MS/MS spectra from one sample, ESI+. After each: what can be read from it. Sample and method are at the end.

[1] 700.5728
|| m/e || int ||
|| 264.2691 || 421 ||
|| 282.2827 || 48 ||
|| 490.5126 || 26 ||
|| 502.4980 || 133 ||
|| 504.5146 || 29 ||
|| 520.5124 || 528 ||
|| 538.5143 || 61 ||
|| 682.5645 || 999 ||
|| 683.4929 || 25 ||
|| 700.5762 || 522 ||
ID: Head-group and chain ions give hexosylceramide: HexCer 18:1;O2/16:0, C40H77NO8, [M+H]+. RT = 370 s.
Peak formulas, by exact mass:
  264.2691 C18H34N+
  502.4980 C34H64NO+
  700.5762 C40H78NO8+ precursor

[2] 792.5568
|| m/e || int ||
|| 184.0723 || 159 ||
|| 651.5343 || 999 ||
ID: Ion formula C45H79NO8P+; adduct and structure open. (p = 0.99). RT = 407 s.
Peak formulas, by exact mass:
  184.0723 C5H15NO4P+
  651.5343 C43H71O4+

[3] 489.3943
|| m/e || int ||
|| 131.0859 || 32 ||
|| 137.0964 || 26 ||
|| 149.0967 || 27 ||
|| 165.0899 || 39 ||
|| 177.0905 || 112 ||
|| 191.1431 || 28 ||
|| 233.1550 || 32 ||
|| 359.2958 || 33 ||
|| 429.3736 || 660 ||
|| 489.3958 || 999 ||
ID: Ion formula C31H53O4+; adduct and structure open. (p = 0.98). RT = 340 s.
Peak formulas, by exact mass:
  131.0859 C10H11+
  165.0899 C10H13O2+
  177.0905 C11H13O2+
  191.1431 C13H19O+
  429.3736 C29H49O2+ (loss of C2H4O2)
  489.3958 C31H53O4+ precursor

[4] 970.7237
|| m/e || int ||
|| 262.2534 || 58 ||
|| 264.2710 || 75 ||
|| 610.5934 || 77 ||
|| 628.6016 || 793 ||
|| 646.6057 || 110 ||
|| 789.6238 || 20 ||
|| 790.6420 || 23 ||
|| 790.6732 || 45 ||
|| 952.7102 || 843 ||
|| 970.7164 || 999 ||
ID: Likely formula C54H99NO13 ([M+H]+, ion C54H100NO13+). (p = 0.99). RT = 436 s.
Peak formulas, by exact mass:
  262.2534 C18H32N+
  610.5934 C42H76NO+
  628.6016 C42H78NO2+
  952.7102 C54H98NO12+ (loss of H2O)
  970.7164 C54H100NO13+ precursor

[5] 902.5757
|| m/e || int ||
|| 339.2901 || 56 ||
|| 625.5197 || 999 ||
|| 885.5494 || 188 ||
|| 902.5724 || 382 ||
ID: Ion formula C47H85NO13P+; adduct and structure open. (p = 1.00). RT = 326 s.
Peak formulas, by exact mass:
  339.2901 C21H39O3+
  885.5494 C47H82O13P+ (loss of NH3)
  902.5724 C47H85NO13P+ precursor

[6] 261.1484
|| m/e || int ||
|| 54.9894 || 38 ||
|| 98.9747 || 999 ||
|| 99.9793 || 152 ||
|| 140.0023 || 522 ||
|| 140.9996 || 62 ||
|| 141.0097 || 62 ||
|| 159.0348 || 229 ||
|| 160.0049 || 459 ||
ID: Unassigned. RT = 454 s

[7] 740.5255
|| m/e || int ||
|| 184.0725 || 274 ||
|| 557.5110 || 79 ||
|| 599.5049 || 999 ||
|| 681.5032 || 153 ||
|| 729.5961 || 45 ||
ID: Ion formula C41H75NO8P+; adduct and structure open. Class: Glycerophospholipids. (p = 0.99). RT = 360 s.
Peak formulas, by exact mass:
  184.0725 C5H15NO4P+
  557.5110 C34H69O5+
  599.5049 C39H67O4+

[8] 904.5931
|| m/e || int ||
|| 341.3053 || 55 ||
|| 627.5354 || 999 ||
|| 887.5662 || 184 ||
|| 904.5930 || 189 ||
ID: Ion formula C47H87NO13P+; adduct and structure open. (p = 0.99). RT = 357 s.
Peak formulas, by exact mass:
  341.3053 C21H41O3+
  887.5662 C47H84O13P+ (loss of NH3)
  904.5930 C47H87NO13P+ precursor

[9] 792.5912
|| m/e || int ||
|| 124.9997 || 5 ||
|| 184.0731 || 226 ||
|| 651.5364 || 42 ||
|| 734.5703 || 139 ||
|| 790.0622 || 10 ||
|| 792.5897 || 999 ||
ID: Level 3: PC O-38:6 | C46H82NO7P | [M+H]+. RT = 392 s.
Peak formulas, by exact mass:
  184.0731 C5H15NO4P+
  651.5364 C43H71O4+
  792.5897 C46H83NO7P+ precursor

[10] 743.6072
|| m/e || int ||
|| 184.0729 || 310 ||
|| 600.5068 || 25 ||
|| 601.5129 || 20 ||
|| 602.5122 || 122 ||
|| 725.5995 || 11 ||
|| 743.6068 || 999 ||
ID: Lipid: SM 37:2;O2 (C42H83N2O6P, [M+H]+). RT = 381 s.
Peak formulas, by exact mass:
  184.0729 C5H15NO4P+
  743.6068 C42H84N2O6P+ precursor

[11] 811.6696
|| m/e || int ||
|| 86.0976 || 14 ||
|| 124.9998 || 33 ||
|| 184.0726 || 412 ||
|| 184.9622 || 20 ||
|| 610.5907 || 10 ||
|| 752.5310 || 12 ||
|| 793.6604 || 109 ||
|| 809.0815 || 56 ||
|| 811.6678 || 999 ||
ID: SM 42:3;O2, C47H91N2O6P, [M+H]+; sphingomyelin by its class-specific fragments. Sum composition; the individual chains are not resolved. RT = 438 s.
Peak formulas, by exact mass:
  124.9998 C2H6O4P+
  184.0726 C5H15NO4P+
  793.6604 C47H90N2O5P+ (loss of H2O)
  811.6678 C47H92N2O6P+ precursor

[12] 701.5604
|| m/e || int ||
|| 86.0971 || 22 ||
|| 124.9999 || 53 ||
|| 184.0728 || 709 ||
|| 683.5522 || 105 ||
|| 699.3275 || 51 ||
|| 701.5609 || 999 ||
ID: SM 34:2;O2, C39H77N2O6P, [M+H]+; sphingomyelin by its class-specific fragments. RT = 313 s.
Peak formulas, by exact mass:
  124.9999 C2H6O4P+
  184.0728 C5H15NO4P+
  701.5609 C39H78N2O6P+ precursor

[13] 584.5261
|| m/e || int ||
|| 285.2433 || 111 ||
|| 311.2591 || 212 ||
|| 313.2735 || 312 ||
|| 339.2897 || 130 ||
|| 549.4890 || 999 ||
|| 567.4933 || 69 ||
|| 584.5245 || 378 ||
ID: Ion formula C35H70NO5+; adduct and structure open. Class: Glycerolipids. (p = 1.00). RT = 447 s.
Peak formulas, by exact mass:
  285.2433 C17H33O3+
  311.2591 C22H33N+•
  313.2735 C19H37O3+
  339.2897 C21H39O3+
  549.4890 C35H65O4+ (loss of H2O + NH3)
  567.4933 C35H67O5+ (loss of NH3)
  584.5245 C35H70NO5+ precursor

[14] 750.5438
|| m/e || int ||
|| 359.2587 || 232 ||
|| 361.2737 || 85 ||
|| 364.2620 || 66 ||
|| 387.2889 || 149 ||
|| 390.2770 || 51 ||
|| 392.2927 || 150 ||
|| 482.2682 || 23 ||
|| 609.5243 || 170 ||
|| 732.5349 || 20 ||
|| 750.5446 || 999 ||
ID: Lipid PE O-38:6 (C43H76NO7P, [M+H]+); chains and positions are not fixed. (p = 0.98). RT = 414 s.
Peak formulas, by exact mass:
  359.2587 C23H35O3+
  361.2737 C23H37O3+
  387.2889 C25H39O3+
  482.2682 C25H41NO6P+
  609.5243 C41H69O3+
  732.5349 C43H75NO6P+ (loss of H2O)
  750.5446 C43H77NO7P+ precursor

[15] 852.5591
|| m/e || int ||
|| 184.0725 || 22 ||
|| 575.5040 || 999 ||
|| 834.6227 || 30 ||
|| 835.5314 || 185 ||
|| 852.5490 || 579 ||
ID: Fragments are those of a phosphatidylinositol. Mass fits PI 34:2, C43H79O13P, as [M+NH4]+. Only the total of carbons and double bonds is known. RT = 318 s.
Peak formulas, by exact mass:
  575.5040 C37H67O4+
  835.5314 C43H80O13P+ (loss of NH3)
  852.5490 C43H83NO13P+ precursor

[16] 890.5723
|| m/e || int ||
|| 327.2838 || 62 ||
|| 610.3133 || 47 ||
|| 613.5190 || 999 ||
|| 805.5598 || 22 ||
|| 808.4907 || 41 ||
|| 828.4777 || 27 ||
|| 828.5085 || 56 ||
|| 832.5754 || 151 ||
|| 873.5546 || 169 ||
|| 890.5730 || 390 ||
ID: Fragments are those of a phosphatidylinositol. Mass fits PI 37:4, C46H81O13P, as [M+NH4]+. RT = 339 s.
Peak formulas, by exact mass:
  613.5190 C40H69O4+
  808.4907 C40H75NO13P+ (loss of C6H10)
  890.5730 C46H85NO13P+ precursor

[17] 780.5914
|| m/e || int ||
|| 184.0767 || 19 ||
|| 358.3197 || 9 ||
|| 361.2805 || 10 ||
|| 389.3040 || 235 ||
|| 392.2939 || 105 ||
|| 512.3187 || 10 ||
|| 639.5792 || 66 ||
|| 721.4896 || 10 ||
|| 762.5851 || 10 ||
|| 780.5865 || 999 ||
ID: Ion formula C45H83NO7P+; adduct and structure open. (p = 1.00). RT = 460 s.
Peak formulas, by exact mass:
  389.3040 C25H41O3+
  392.2939 C27H38NO+
  639.5792 C40H80O3P+
  780.5865 C45H83NO7P+ precursor

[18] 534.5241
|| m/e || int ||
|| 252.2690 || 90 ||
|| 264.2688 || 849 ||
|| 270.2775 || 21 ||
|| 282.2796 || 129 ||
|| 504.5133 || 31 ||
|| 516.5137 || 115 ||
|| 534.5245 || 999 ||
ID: Ion formula C35H68NO2+; adduct and structure open. Class: Sphingolipids. (p = 1.00). RT = 424 s.
Peak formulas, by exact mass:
  252.2690 C17H34N+
  264.2688 C18H34N+
  282.2796 C18H36NO+
  516.5137 C35H66NO+ (loss of H2O)
  534.5245 C35H68NO2+ precursor

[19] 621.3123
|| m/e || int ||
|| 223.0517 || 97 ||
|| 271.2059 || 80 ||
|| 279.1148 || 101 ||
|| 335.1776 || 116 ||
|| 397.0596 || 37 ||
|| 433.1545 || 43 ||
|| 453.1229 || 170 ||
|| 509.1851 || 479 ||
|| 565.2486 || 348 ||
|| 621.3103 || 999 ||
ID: Likely formula C33H50O7P2 ([M+H]+, ion C33H51O7P2+). (p = 0.95). RT = 277 s.
Ranked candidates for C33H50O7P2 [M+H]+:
  CC(C)(C)c1ccc(OP2OCC3(CO2)COP(=O)(Oc2ccc(C(C)(C)C)cc2C(C)(C)C)OC3)c(C(C)(C)C)c1: 0.30
  CC(C)(C)c1ccc(OP2(=O)OCC3(CO2)COP(=O)(c2ccc(C(C)(C)C)cc2C(C)(C)C)OC3)c(C(C)(C)C)c1 (in silico): 0.04
  other: 0.66
Peak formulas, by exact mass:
  223.0517 C11H12O3P+
  271.2059 C19H27O+
  397.0596 C17H19O7P2+
  433.1545 C19H31O7P2+
  453.1229 C21H27O7P2+
  509.1851 C25H35O7P2+
  565.2486 C29H43O7P2+ (loss of C4H8)
  621.3103 C33H51O7P2+ precursor

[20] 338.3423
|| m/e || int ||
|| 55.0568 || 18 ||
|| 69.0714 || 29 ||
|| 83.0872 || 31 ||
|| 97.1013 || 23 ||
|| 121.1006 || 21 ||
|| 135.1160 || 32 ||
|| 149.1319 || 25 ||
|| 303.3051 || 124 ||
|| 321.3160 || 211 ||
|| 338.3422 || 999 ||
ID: Ion formula C22H44NO+; adduct and structure open. Class: Fatty Acyls. (p = 1.00). RT = 271 s.
Peak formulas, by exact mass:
  97.1013 C7H13+
  121.1006 C9H13+
  135.1160 C10H15+
  149.1319 C11H17+
  303.3051 C22H39+ (loss of H2O + NH3)
  321.3160 C22H41O+ (loss of NH3)
  338.3422 C22H44NO+ precursor

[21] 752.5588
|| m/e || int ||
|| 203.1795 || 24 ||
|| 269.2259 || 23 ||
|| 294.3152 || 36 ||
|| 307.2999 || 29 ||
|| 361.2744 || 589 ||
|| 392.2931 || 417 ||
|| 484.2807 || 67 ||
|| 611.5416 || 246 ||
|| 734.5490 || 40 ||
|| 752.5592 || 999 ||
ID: Lipid PE O-38:5 (C43H78NO7P, [M+H]+); chains and positions are not fixed. (p = 0.99). RT = 438 s.
Peak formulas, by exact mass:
  203.1795 C15H23+
  294.3152 C20H40N+
  307.2999 C21H39O+
  361.2744 C23H37O3+
  484.2807 C25H43NO6P+
  611.5416 C41H71O3+
  734.5490 C43H77NO6P+ (loss of H2O)
  752.5592 C43H79NO7P+ precursor

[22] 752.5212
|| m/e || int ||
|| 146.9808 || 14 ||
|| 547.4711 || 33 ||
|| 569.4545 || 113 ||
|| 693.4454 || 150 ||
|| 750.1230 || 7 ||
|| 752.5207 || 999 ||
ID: Likely formula C40H76NO8P ([M+Na]+, ion C40H76NNaO8P+). (p = 0.98). RT = 335 s.
Peak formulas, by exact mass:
  146.9808 C2H5NaO4P+
  693.4454 C37H67NaO8P+ (loss of C3H9N)
  752.5207 C40H76NNaO8P+ precursor

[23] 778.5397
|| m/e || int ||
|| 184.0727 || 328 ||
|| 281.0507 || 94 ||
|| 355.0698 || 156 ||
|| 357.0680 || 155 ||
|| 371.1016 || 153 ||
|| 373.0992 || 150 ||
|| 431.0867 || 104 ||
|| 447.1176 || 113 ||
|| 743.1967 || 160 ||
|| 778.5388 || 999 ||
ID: Fragments are those of a phosphatidylcholine. Mass fits PC 36:6, C44H76NO8P, as [M+H]+. Only the total of carbons and double bonds is known. RT = 326 s.
Peak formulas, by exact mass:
  184.0727 C5H15NO4P+
  371.1016 C20H20O5P+
  778.5388 C44H77NO8P+ precursor

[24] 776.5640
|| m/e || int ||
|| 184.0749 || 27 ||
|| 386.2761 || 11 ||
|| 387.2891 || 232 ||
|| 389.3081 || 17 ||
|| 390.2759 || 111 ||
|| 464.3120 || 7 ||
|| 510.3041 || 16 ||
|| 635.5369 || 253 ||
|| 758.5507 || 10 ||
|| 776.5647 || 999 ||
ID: The ion is best explained as C45H79NO7P+. RT = 407 s.
Peak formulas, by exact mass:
  184.0749 C12H10NO+
  387.2891 C25H39O3+
  776.5647 C45H79NO7P+ precursor

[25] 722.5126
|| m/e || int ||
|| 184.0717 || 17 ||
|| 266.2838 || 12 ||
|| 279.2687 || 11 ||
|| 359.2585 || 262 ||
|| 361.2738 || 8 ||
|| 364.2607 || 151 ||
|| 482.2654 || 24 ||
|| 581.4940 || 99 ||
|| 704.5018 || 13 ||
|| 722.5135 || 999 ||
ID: Ion formula C41H73NO7P+; adduct and structure open. (p = 1.00). RT = 378 s.
Peak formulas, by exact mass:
  266.2838 C18H36N+
  279.2687 C19H35O+
  359.2585 C23H35O3+
  482.2654 C25H41NO6P+
  581.4940 C39H65O3+
  704.5018 C41H71NO6P+ (loss of H2O)
  722.5135 C41H73NO7P+ precursor

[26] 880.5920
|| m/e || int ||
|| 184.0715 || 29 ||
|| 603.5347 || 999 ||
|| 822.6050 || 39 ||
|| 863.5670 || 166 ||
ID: phosphatidylinositol; PI 36:2; C45H83O13P; [M+NH4]+. Only the total of carbons and double bonds is known. RT = 359 s.
Peak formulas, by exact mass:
  603.5347 C39H71O4+
  863.5670 C45H84O13P+ (loss of NH3)

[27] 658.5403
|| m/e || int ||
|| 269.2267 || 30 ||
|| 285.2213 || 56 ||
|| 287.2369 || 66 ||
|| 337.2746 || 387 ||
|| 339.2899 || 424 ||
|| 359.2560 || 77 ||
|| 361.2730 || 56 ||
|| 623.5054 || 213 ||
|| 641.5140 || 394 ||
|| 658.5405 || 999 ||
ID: diacylglycerol; DG 38:6; C41H68O5; [M+NH4]+. Only the total of carbons and double bonds is known. RT = 434 s.
Peak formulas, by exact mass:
  269.2267 C20H29+
  285.2213 C20H29O+
  287.2369 C20H31O+
  337.2746 C21H37O3+
  339.2899 C21H39O3+
  359.2560 C23H35O3+
  361.2730 C23H37O3+
  623.5054 C41H67O4+ (loss of H2O + NH3)
  641.5140 C41H69O5+ (loss of NH3)
  658.5405 C41H72NO5+ precursor

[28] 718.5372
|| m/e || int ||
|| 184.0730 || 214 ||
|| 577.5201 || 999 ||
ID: Ion formula C39H77NO8P+; adduct and structure open. (p = 0.99). RT = 409 s.
Peak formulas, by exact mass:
  184.0730 C5H15NO4P+
  577.5201 C37H69O4+

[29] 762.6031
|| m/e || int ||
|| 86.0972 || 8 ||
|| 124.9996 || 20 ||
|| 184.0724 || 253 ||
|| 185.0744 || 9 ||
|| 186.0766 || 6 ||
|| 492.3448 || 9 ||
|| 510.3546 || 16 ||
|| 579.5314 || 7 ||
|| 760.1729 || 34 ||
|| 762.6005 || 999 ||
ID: Fragments are those of a phosphatidylcholine. Mass fits PC 34:0, C42H84NO8P, as [M+H]+. RT = 427 s.
Peak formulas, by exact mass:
  124.9996 C2H6O4P+
  184.0724 C5H15NO4P+
  510.3546 C25H53NO7P+
  762.6005 C42H85NO8P+ precursor

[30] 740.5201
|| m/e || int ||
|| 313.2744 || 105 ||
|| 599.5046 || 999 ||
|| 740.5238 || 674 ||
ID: Ion formula C41H75NO8P+; adduct and structure open. Class: Glycerophospholipids. (p = 1.00). RT = 383 s.
Peak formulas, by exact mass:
  313.2744 C19H37O3+
  599.5046 C39H67O4+
  740.5238 C41H75NO8P+ precursor

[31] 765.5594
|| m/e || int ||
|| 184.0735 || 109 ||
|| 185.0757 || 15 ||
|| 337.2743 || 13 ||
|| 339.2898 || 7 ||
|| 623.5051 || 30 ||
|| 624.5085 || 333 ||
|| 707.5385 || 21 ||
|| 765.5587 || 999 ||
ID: No annotation. RT = 361 s

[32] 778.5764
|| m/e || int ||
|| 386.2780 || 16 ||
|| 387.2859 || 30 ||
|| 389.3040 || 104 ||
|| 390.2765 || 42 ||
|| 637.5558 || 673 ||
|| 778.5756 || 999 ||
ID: Ion formula C45H81NO7P+; adduct and structure open. Class: Glycerophospholipids. (p = 0.99). RT = 432 s.
Peak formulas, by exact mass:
  389.3040 C25H41O3+
  637.5558 C43H73O3+
  778.5756 C45H81NO7P+ precursor

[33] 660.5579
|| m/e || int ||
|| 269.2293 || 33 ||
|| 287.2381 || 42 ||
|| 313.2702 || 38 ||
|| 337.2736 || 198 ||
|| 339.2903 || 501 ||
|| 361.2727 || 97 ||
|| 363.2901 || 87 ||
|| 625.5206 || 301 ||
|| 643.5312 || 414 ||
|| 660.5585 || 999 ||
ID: DG 38:5, C41H70O5, [M+NH4]+; diacylglycerol by its class-specific fragments. RT = 450 s.
Peak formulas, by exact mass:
  337.2736 C21H37O3+
  339.2903 C21H39O3+
  361.2727 C23H37O3+
  363.2901 C23H39O3+
  625.5206 C41H69O4+ (loss of H2O + NH3)
  643.5312 C41H71O5+ (loss of NH3)
  660.5585 C41H74NO5+ precursor

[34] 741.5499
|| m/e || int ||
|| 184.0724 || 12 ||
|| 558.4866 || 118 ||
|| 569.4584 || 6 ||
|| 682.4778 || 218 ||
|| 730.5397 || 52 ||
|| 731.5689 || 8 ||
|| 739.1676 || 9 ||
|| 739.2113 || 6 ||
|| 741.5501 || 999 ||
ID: Likely formula C39H79N2O7P ([M+Na]+, ion C39H79N2NaO7P+). Class: Sphingolipids. (p = 0.96). RT = 335 s.
Peak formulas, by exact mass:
  682.4778 C36H70NNaO7P+ (loss of C3H9N)
  741.5501 C39H79N2NaO7P+ precursor

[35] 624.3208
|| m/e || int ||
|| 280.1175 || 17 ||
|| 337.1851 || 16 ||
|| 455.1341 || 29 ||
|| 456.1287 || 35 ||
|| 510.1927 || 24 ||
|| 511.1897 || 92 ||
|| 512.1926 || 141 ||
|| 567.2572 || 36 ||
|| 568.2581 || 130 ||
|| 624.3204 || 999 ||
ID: Not annotated. RT = 282 s

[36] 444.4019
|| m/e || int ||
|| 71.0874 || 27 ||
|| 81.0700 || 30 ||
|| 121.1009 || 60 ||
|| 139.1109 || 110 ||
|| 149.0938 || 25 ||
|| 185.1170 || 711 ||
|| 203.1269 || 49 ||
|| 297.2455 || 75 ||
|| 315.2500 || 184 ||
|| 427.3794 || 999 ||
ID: Likely formula C26H50O4 ([M+NH4]+, ion C26H54NO4+). (p = 1.00). RT = 327 s.
Ranked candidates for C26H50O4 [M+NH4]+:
  Dioctyl sebacate, CCCCCCCCOC(=O)CCCCCCCCC(=O)OCCCCCCCC: 0.30
  bis (2ethylhexyl) sebacate, CCCCC(CC)COC(=O)CCCCCCCCC(=O)OCC(CC)CCCC: 0.09
  bis(6-methylheptyl) decanedioate, CC(C)CCCCCOC(=O)CCCCCCCCC(=O)OCCCCCC(C)C: 0.07
  other: 0.54
Peak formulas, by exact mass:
  121.1009 C9H13+
  139.1109 C9H15O+
  185.1170 C10H17O3+
  203.1269 C10H19O4+
  427.3794 C26H51O4+ (loss of NH3)

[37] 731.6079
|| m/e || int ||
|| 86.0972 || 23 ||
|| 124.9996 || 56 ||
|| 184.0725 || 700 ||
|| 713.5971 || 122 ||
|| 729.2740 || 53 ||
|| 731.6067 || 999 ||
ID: Level 3: SM 36:1;O2 | C41H83N2O6P | [M+H]+. RT = 391 s.
Peak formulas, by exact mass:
  124.9996 C2H6O4P+
  184.0725 C5H15NO4P+
  713.5971 C41H82N2O5P+ (loss of H2O)
  731.6067 C41H84N2O6P+ precursor

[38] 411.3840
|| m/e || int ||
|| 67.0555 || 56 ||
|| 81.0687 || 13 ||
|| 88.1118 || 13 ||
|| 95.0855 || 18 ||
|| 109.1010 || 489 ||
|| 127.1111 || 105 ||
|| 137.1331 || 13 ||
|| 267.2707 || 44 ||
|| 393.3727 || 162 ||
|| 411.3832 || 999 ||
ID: Ion formula C26H51O3+; adduct and structure open. (p = 1.00). RT = 274 s.
Peak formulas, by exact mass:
  109.1010 C8H13+
  127.1111 C8H15O+
  393.3727 C26H49O2+ (loss of H2O)
  411.3832 C26H51O3+ precursor

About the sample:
Method: reversed-phase LC-MS QTOF positive mode
Run type: pooled QC
Study: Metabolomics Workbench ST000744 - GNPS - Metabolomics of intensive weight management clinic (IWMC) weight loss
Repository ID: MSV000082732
